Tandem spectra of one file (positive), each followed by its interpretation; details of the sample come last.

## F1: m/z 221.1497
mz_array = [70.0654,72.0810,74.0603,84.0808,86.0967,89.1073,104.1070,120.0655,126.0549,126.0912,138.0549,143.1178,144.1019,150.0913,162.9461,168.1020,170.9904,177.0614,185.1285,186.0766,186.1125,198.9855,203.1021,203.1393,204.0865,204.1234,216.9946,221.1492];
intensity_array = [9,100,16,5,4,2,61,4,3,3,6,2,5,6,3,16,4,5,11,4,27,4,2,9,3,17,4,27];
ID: Ion C9H21N2O4+, likely [M+H]+ of C9H20N2O4; structure open. tR 0.3 min.
Peak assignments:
- 70.0654 C4H8N+
- 72.0810 C4H10N+
- 74.0603 C3H8NO+
- 84.0808 C5H10N+
- 86.0967 C5H12N+
- 104.1070 C5H14NO+
- 120.0655 C4H10NO3+
- 144.1019 C7H14NO2+
- 150.0913 C9H12NO+
- 168.1020 C9H14NO2+
- 185.1285 C9H17N2O2+
- 186.1125 C9H16NO3+
- 203.1393 C9H19N2O3+
- 204.1234 C9H18NO4+
- 221.1492 precursor
Structure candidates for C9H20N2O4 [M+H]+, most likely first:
- NCCCCNCC(=O)C(O)C(O)CO (in silico) 13%
- NCCCCNCC1(O)OCC(O)C1O (in silico) 3%
- none of these 84%

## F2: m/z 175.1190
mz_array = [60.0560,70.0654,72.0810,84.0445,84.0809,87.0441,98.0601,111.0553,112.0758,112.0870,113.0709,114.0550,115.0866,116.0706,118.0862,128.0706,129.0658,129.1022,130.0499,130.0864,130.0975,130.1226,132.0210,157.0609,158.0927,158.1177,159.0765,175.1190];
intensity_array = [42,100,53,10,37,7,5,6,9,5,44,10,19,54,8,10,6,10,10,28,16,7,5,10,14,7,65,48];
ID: Composition C6H15N4O2+; not identified further. Possibly formed in the source. tR 0.3 min.
Peak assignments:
- 70.0654 C4H8N+
- 72.0810 C4H10N+
- 84.0445 C4H6NO+
- 84.0809 C5H10N+
- 87.0441 C4H7O2+
- 98.0601 C5H8NO+
- 111.0553 C5H7N2O+
- 112.0870 C5H10N3+
- 113.0709 C5H9N2O+
- 114.0550 C5H8NO2+
- 115.0866 C5H11N2O+
- 116.0706 C5H10NO2+
- 118.0862 C5H12NO2+
- 129.0658 C5H9N2O2+
- 130.0975 C5H12N3O+
- 158.0927 C6H12N3O2+
- 175.1190 precursor

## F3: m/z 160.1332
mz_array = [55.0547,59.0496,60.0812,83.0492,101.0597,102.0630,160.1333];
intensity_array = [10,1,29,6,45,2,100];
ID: Composition C8H18NO2+; not identified further. tR 0.3 min.
Peak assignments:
- 55.0547 C4H7+
- 60.0812 C3H10N+
- 83.0492 C5H7O+
- 101.0597 C5H9O2+
- 160.1333 precursor

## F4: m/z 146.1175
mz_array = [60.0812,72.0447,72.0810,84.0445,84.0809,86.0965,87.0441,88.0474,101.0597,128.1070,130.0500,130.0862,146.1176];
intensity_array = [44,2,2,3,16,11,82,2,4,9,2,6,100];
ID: Composition C7H16NO2+; not identified further. tR 0.3 min.
Peak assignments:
- 60.0812 C3H10N+
- 84.0809 C5H10N+
- 86.0965 C5H12N+
- 87.0441 C4H7O2+
- 101.0597 C5H9O2+
- 128.1070 C7H14NO+
- 130.0862 C6H12NO2+
- 146.1176 precursor

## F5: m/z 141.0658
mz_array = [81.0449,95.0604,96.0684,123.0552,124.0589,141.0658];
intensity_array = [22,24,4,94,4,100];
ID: Composition C6H9N2O2+; not identified further. tR 0.3 min.
Peak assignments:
- 81.0449 C4H5N2+
- 95.0604 C5H7N2+
- 123.0552 C6H7N2O+
- 141.0658 precursor

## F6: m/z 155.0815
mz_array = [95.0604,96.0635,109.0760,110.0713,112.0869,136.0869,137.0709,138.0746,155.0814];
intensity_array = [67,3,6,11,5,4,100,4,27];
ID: Ion C7H11N2O2+, likely [M+H]+ of C7H10N2O2; structure open. tR 0.3 min.
Peak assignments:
- 95.0604 C5H7N2+
- 109.0760 C6H9N2+
- 137.0709 C7H9N2O+
- 155.0814 precursor
Structure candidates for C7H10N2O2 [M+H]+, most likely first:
- 3-(1-methylimidazol-4-yl)propanoic acid, Cn1cnc(CCC(=O)O)c1 10%
- none of these 90%

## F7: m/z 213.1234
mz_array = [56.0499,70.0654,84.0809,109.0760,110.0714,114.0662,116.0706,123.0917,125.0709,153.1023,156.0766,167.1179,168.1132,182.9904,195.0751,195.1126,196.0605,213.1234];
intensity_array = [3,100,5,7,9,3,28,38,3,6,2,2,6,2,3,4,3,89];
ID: Composition C10H17N2O3+; not identified further. Class: Carboxylic acids and derivatives. tR 0.3 min.
Peak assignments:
- 70.0654 C4H8N+
- 84.0809 C5H10N+
- 109.0760 C6H9N2+
- 116.0706 C5H10NO2+
- 123.0917 C7H11N2+
- 153.1023 C8H13N2O+
- 213.1234 precursor

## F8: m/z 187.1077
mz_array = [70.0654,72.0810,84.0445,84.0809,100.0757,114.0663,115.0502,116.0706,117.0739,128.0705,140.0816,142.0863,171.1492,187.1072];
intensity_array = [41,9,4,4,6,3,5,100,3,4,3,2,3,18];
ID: Ion C8H15N2O3+, likely [M+H]+ of C8H14N2O3; structure open. tR 0.3 min.
Peak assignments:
- 70.0654 C4H8N+
- 72.0810 C4H10N+
- 84.0445 C4H6NO+
- 84.0809 C5H10N+
- 100.0757 C5H10NO+
- 115.0502 C4H7N2O2+
- 116.0706 C5H10NO2+
- 128.0705 C6H10NO2+
- 187.1072 precursor
Structure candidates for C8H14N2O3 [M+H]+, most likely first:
- Alanyl-proline, CC(N)C(=O)N1CCCC1C(=O)O 47%
- 1-[2-(methylamino)acetyl]pyrrolidine-2-carboxylic acid, CNCC(=O)N1CCCC1C(=O)O 4%
- none of these 49%

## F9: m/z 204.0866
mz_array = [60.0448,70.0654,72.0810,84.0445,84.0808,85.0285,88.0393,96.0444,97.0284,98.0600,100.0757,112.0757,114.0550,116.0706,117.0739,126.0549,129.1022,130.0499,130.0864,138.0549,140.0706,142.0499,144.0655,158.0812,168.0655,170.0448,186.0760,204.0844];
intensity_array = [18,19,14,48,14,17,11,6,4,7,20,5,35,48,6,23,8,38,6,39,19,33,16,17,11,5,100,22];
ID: Composition C8H14NO5+; not identified further. Class: Carboxylic acids and derivatives. tR 0.3 min.
Peak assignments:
- 60.0448 C2H6NO+
- 70.0654 C4H8N+
- 72.0810 C4H10N+
- 84.0445 C4H6NO+
- 84.0808 C5H10N+
- 85.0285 C4H5O2+
- 88.0393 C3H6NO2+
- 96.0444 C5H6NO+
- 97.0284 C5H5O2+
- 98.0600 C5H8NO+
- 100.0757 C5H10NO+
- 112.0757 C6H10NO+
- 114.0550 C5H8NO2+
- 116.0706 C5H10NO2+
- 126.0549 C6H8NO2+
- 130.0499 C5H8NO3+
- 130.0864 C6H12NO2+
- 138.0549 C7H8NO2+
- 140.0706 C7H10NO2+
- 142.0499 C6H8NO3+
- 144.0655 C6H10NO3+
- 158.0812 C7H12NO3+
- 168.0655 C8H10NO3+
- 170.0448 C7H8NO4+
- 186.0760 C8H12NO4+
- 204.0844 precursor

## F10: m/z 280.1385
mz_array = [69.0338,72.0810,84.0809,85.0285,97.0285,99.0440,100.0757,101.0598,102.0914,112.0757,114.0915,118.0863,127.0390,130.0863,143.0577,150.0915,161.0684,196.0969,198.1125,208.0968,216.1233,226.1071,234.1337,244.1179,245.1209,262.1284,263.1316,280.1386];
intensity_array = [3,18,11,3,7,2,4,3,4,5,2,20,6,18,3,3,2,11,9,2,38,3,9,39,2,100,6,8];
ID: Level 3: related to the [M+H]+ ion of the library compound, CC(C)(C)C(N)C(=O)OCC(=O)C(O)C(O)C(O)CO, with -CH2 (-14.0157 Da). Ion C11H22NO7+, neutral C11H21NO7. The link is tentative. tR 0.3 min.
Peak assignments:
- 72.0810 C4H10N+
- 84.0809 C5H10N+
- 85.0285 C4H5O2+
- 97.0285 C5H5O2+
- 102.0914 C5H12NO+
- 114.0915 C6H12NO+
- 118.0863 C5H12NO2+
- 130.0863 C6H12NO2+
- 150.0915 C9H12NO+
- 196.0969 C10H14NO3+
- 198.1125 C10H16NO3+
- 216.1233 C10H18NO4+
- 234.1337 C10H20NO5+
- 244.1179 C11H18NO5+
- 262.1284 C11H20NO6+
- 280.1386 precursor

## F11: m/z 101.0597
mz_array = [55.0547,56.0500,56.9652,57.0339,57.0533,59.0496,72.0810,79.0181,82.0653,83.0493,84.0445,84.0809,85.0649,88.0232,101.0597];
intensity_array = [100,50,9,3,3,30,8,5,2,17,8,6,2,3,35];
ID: Ion C5H9O2+, likely [M+H]+ of C5H8O2; structure open. tR 0.3 min.
Peak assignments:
- 55.0547 C4H7+
- 59.0496 C3H7O+
- 83.0493 C5H7O+
- 101.0597 precursor
Structure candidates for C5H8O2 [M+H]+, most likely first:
- 5-valerolactone, O=C1CCCCO1 25%
- 4-pentenoic acid, C=CCCC(=O)O 5%
- Gamma-Valerolactone, CC1CCC(=O)O1 5%
- Glutaraldehyde, O=CCCCC=O 3%
- none of these 62%

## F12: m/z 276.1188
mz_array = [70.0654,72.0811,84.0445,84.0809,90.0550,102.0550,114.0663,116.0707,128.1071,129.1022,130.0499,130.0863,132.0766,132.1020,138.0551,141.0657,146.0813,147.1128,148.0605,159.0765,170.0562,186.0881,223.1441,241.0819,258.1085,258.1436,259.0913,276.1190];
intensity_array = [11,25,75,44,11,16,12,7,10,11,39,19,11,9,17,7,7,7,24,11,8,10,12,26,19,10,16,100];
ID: Composition C10H18N3O6+; not identified further. tR 0.3 min.
Peak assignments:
- 70.0654 C4H8N+
- 72.0811 C4H10N+
- 84.0445 C4H6NO+
- 84.0809 C5H10N+
- 90.0550 C3H8NO2+
- 102.0550 C4H8NO2+
- 114.0663 C4H8N3O+
- 116.0707 C5H10NO2+
- 128.1071 C7H14NO+
- 129.1022 C6H13N2O+
- 130.0499 C5H8NO3+
- 130.0863 C6H12NO2+
- 132.0766 C4H10N3O2+
- 132.1020 C6H14NO2+
- 138.0551 C7H8NO2+
- 141.0657 C6H9N2O2+
- 146.0813 C6H12NO3+
- 147.1128 C6H15N2O2+
- 148.0605 C5H10NO4+
- 159.0765 C6H11N2O3+
- 170.0562 C6H8N3O3+
- 186.0881 C7H12N3O3+
- 241.0819 C10H13N2O5+
- 258.1085 C10H16N3O5+
- 259.0913 C10H15N2O6+
- 276.1190 precursor

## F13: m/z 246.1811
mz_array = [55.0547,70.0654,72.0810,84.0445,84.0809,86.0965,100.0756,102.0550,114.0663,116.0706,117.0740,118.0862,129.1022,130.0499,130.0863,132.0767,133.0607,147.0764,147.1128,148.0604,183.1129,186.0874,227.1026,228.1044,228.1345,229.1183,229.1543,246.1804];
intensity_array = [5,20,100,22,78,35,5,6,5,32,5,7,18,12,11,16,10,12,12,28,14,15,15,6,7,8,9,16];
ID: Ion C11H24N3O3+, likely [M+H]+ of C11H23N3O3; structure open. tR 0.3 min.
Peak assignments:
- 55.0547 C4H7+
- 70.0654 C4H8N+
- 72.0810 C4H10N+
- 84.0445 C4H6NO+
- 84.0809 C5H10N+
- 86.0965 C5H12N+
- 100.0756 C5H10NO+
- 102.0550 C4H8NO2+
- 114.0663 C4H8N3O+
- 116.0706 C5H10NO2+
- 118.0862 C5H12NO2+
- 129.1022 C6H13N2O+
- 130.0499 C5H8NO3+
- 130.0863 C6H12NO2+
- 132.0767 C4H10N3O2+
- 133.0607 C4H9N2O3+
- 147.0764 C5H11N2O3+
- 147.1128 C6H15N2O2+
- 183.1129 C9H15N2O2+
- 229.1543 C11H21N2O3+
- 246.1804 precursor
Structure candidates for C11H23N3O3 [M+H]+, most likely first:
- N8-succinylspermidine, NCCCNCCCCNC(=O)CCC(=O)O 45%
- none of these 55%

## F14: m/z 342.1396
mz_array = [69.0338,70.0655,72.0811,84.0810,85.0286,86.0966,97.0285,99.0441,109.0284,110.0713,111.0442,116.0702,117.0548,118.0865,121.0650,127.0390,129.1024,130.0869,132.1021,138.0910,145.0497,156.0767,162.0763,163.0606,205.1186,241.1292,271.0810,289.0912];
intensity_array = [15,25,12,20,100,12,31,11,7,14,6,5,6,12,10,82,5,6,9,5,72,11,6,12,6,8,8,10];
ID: Composition C12H24NO10+; not identified further. tR 0.3 min.
Peak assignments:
- 69.0338 C4H5O+
- 85.0286 C4H5O2+
- 97.0285 C5H5O2+
- 99.0441 C5H7O2+
- 109.0284 C6H5O2+
- 111.0442 C6H7O2+
- 117.0548 C5H9O3+
- 121.0650 C8H9O+
- 127.0390 C6H7O3+
- 145.0497 C6H9O4+
- 162.0763 C6H12NO4+
- 163.0606 C6H11O5+
- 241.1292 C9H21O7+
- 271.0810 C12H15O7+
- 289.0912 C12H17O8+

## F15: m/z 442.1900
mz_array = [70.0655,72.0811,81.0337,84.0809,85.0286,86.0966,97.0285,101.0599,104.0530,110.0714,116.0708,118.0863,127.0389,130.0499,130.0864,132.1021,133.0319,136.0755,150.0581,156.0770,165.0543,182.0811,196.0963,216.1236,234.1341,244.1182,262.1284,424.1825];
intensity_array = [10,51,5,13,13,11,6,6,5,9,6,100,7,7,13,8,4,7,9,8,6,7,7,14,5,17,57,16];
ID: Ion C17H32NO12+, likely [M+H]+ of C17H31NO12; structure open. tR 0.3 min.
Peak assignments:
- 70.0655 C4H8N+
- 72.0811 C4H10N+
- 81.0337 C5H5O+
- 84.0809 C5H10N+
- 85.0286 C4H5O2+
- 86.0966 C5H12N+
- 97.0285 C5H5O2+
- 101.0599 C5H9O2+
- 116.0708 C5H10NO2+
- 118.0863 C5H12NO2+
- 127.0389 C6H7O3+
- 130.0499 C5H8NO3+
- 130.0864 C6H12NO2+
- 132.1021 C6H14NO2+
- 136.0755 C8H10NO+
- 165.0543 C9H9O3+
- 182.0811 C9H12NO3+
- 196.0963 C10H14NO3+
- 216.1236 C10H18NO4+
- 234.1341 C10H20NO5+
- 244.1182 C11H18NO5+
- 262.1284 C11H20NO6+
- 424.1825 C17H30NO11+

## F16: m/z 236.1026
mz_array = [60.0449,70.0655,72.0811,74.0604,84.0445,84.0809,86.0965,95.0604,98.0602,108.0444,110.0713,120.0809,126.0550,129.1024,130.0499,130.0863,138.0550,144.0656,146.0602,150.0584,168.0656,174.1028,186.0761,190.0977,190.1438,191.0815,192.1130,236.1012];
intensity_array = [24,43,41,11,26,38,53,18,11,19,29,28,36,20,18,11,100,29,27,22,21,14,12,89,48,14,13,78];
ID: No confident match or formula. tR 0.3 min.

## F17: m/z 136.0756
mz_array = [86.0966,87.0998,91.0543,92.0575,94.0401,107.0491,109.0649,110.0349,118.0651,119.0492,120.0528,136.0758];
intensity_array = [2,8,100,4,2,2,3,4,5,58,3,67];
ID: Composition C8H10NO+; not identified further. Possibly formed in the source. tR 0.4 min.
Peak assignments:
- 91.0543 C7H7+
- 118.0651 C8H8N+
- 119.0492 C8H7O+
- 136.0758 precursor

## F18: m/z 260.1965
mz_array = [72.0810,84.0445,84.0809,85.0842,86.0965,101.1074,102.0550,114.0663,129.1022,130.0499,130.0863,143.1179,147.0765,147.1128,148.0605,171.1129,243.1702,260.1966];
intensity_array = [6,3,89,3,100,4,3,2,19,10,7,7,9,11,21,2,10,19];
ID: Ion C12H26N3O3+, likely [M+H]+ of C12H25N3O3; structure open. Class: Carboxylic acids and derivatives. tR 0.4 min.
Peak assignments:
- 72.0810 C4H10N+
- 84.0809 C5H10N+
- 86.0965 C5H12N+
- 101.1074 C5H13N2+
- 129.1022 C6H13N2O+
- 130.0499 C5H8NO3+
- 130.0863 C6H12NO2+
- 143.1179 C7H15N2O+
- 147.0765 C5H11N2O3+
- 147.1128 C6H15N2O2+
- 243.1702 C12H23N2O3+
- 260.1966 precursor
Structure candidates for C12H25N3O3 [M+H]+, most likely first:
- isoleucyl-lysine, CCC(C)C(N)C(=O)NC(CCCCN)C(=O)O 17%
- leucyllysine, CC(C)CC(N)C(=O)NC(CCCCN)C(=O)O 10%
- H-Lys-Leu-OH, CC(C)CC(NC(=O)C(N)CCCCN)C(=O)O 4%
- Lysyl-Isoleucine, CCC(C)C(NC(=O)C(N)CCCCN)C(=O)O 4%
- none of these 65%

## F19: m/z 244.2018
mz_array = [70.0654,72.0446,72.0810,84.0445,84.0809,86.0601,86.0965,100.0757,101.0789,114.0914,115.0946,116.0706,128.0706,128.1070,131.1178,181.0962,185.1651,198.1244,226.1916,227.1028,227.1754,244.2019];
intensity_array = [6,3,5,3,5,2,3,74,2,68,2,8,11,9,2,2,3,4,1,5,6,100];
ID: Composition C12H26N3O2+; not identified further. tR 0.4 min.
Peak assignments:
- 70.0654 C4H8N+
- 72.0810 C4H10N+
- 84.0809 C5H10N+
- 86.0965 C5H12N+
- 100.0757 C5H10NO+
- 114.0914 C6H12NO+
- 116.0706 C5H10NO2+
- 128.0706 C6H10NO2+
- 128.1070 C7H14NO+
- 227.1754 C12H23N2O2+
- 244.2019 precursor

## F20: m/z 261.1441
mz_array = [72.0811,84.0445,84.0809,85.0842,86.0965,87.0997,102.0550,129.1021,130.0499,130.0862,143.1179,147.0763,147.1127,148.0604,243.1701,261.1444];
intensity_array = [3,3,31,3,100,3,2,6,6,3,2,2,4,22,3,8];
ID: Level 2: Leu-Glu | C11H20N2O5 | [M+H]+ | O=C(O)CCC(NC(=O)C(N)CC(C)C)C(=O)O No standard was run, so an isomer is possible. tR 0.4 min.
Peak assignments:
- 72.0811 C4H10N+
- 84.0445 C4H6NO+
- 84.0809 C5H10N+
- 86.0965 C5H12N+
- 102.0550 C4H8NO2+
- 129.1021 C6H13N2O+
- 130.0499 C5H8NO3+
- 130.0862 C6H12NO2+
- 143.1179 C7H15N2O+
- 147.0763 C5H11N2O3+
- 147.1127 C6H15N2O2+
- 148.0604 C5H10NO4+
- 261.1444 precursor

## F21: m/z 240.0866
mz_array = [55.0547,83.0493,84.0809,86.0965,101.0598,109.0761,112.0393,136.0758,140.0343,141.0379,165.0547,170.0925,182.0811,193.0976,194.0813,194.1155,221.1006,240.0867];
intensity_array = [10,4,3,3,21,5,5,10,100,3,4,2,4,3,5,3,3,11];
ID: Ion C11H14NO5+, likely [M+H]+ of C11H13NO5; structure open. Class: Pyridines and derivatives. tR 0.4 min.
Peak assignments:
- 55.0547 C4H7+
- 83.0493 C5H7O+
- 101.0598 C5H9O2+
- 112.0393 C5H6NO2+
- 136.0758 C8H10NO+
- 140.0343 C6H6NO3+
- 194.0813 C10H12NO3+
- 240.0867 precursor

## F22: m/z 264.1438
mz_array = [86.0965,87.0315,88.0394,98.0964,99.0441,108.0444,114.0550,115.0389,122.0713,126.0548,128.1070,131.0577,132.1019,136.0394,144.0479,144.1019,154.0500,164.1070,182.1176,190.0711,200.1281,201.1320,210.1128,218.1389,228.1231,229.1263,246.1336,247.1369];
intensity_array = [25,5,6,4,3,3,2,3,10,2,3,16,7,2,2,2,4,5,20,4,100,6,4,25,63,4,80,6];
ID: Level 3: related to the [M+H]+ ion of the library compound, CC(C)CC(NC(C=O)C(O)C(O)C(O)CO)C(=O)O, with -CH2O (-30.0106 Da). Ion C11H22NO6+, neutral C11H21NO6. The link is tentative. tR 0.4 min.
Peak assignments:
- 86.0965 C5H12N+
- 88.0394 C3H6NO2+
- 98.0964 C6H12N+
- 99.0441 C5H7O2+
- 114.0550 C5H8NO2+
- 126.0548 C6H8NO2+
- 128.1070 C7H14NO+
- 132.1019 C6H14NO2+
- 144.1019 C7H14NO2+
- 164.1070 C10H14NO+
- 182.1176 C10H16NO2+
- 190.0711 C7H12NO5+
- 200.1281 C10H18NO3+
- 210.1128 C11H16NO3+
- 218.1389 C10H20NO4+
- 228.1231 C11H18NO4+
- 246.1336 C11H20NO5+

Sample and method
Sample origin: Homo sapiens
Instrument: Q Exactive
Preparation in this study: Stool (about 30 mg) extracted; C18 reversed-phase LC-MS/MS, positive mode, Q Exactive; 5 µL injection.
This injection: clinical group: inflammatory bowel disease; material: feces; method: C18 reversed-phase, positive mode, Q Exactive
Data set: SEED - Hyperbaric
